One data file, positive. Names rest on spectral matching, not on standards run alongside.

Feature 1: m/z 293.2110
(81.071 12)(C6H9+) (95.050 33)(C6H7O+) (95.086 17)(C7H11+) (149.096 11)(C10H13O+) (151.112 63)(C10H15O+)
(163.112 15)(C11H15O+) (177.127 15)(C12H17O+) (223.133 12)(C13H19O3+ loss of C5H10) (275.201 30)(C18H27O2+ loss of H2O) (293.211 100)(C18H29O3+ precursor)
ID: Ion formula C18H29O3+; adduct and structure open. Confidence 1.00. Retention 332 s.

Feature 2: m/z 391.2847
(145.101 40)(C11H13+) (149.023 86)(C8H5O3+) (149.133 15)(C11H17+) (199.148 13)(C15H19+) (215.180 15)(C16H23+)
(309.258 100)(C23H33+ loss of CH6O4) (327.267 17) (337.253 26)(C24H33O+ loss of 3 H2O) (355.263 68) (373.273 36)
ID: Neutral formula C24H38O4 ([M+H]+); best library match 12-Ketolithocholic acid, SMILES CC(CCC(=O)O)C1CCC2C3CCC4CC(O)CCC4(C)C3CC(=O)C12C. Retention 333 s.

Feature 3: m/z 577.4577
(81.071 1)(C6H9+) (95.086 1) (97.102 1) (107.086 1) (109.101 1)
(123.118 1) (263.212 17)(C16H27N2O+) (281.222 32)(C16H29N2O2+) (559.330 1) (577.458 100)(C34H61N2O5+ precursor)
ID: Level 4: C34H60N2O5 | [M+H]+. Retention 333 s.

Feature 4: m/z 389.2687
(145.101 16)(C11H13+) (147.117 48)(C11H15+) (161.133 8)(C12H17+) (199.148 8)(C15H19+) (213.164 11)(C16H21+)
(307.242 12)(C23H31+ loss of CH6O4) (325.253 100)(C23H33O+ loss of CH2O2 + H2O) (335.237 14)(C24H31O+ loss of 3 H2O) (353.247 25)(C24H33O2+ loss of 2 H2O) (371.258 56)(C24H35O3+ loss of H2O)
ID: Ion formula C24H37O4+; adduct and structure open. Likely class: Steroids and steroid derivatives. Confidence 1.00. Retention 334 s.

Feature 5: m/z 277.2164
(79.055 16)(C6H7+) (81.070 19)(C6H9+) (93.070 38)(C7H9+) (95.086 17)(C7H11+) (107.086 27)(C8H11+)
(121.102 19) (133.102 16) (135.117 22)(C10H15+) (149.133 17)(C11H17+) (277.216 100)(C18H29O2+ precursor)
ID: Ion formula C18H29O2+; adduct and structure open. May be an in-source fragment. Confidence 1.00. Retention 334 s.

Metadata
Source: Mus musculus
Instrument: Q Exactive
Study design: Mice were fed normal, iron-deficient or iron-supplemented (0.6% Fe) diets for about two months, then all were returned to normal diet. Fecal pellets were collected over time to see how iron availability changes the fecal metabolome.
This injection: health: healthy; method: C18 reverse phase, ESI positive, Q Exactive, microflow; diet phase: returned to normal diet; material: feces; time: day 75; extract: methanol-water (4:1); treatment: iron-supplemented diet (0.6% Fe)
Dataset: 09182020 Mouse diet study microflow
Repository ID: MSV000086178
